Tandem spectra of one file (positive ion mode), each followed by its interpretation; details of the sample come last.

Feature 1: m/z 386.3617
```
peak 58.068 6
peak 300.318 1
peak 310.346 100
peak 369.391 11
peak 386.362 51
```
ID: The ion is C23H48NO3+. Eluted at 383 s.

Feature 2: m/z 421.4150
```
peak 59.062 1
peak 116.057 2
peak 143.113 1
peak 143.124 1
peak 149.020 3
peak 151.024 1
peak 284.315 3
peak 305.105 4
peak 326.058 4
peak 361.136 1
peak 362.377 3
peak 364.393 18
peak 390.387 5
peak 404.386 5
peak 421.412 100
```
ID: The ion is C27H53N2O+. Eluted at 317 s.

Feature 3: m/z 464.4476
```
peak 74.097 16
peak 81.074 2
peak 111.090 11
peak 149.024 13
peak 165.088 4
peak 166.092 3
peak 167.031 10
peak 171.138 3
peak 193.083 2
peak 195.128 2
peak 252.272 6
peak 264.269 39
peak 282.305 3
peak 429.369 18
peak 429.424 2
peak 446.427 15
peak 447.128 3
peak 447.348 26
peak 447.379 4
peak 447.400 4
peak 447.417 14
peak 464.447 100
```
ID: Fragments are those of a ceramide. Mass fits Cer 18:1;O2/12:0, C30H59NO3, as [M+H-H2O]+. Double-bond positions are not determined. Eluted at 330 s.

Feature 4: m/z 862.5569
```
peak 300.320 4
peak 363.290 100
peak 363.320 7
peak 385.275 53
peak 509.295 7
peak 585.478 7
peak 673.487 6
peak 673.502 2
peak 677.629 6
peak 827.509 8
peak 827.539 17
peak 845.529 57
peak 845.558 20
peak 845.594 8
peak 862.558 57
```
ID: The ion is C48H81NO10P+. Class: Glycerophospholipids. Eluted at 296 s.

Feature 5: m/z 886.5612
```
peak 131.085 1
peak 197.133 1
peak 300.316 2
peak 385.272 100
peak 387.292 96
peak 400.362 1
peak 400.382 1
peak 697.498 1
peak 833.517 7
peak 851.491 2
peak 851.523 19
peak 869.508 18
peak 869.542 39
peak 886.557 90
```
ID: The ion is C50H81NO10P+. Class: Glycerophospholipids. Eluted at 299 s.

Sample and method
Species: Mus musculus
Study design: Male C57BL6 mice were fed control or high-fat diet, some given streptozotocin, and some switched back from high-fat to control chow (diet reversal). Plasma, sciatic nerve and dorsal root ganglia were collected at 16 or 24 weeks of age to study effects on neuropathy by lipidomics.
Treatment: high-fat diet
Strain: C57BL/6
Material: dorsal root ganglia
Time: 16 weeks of age
Study: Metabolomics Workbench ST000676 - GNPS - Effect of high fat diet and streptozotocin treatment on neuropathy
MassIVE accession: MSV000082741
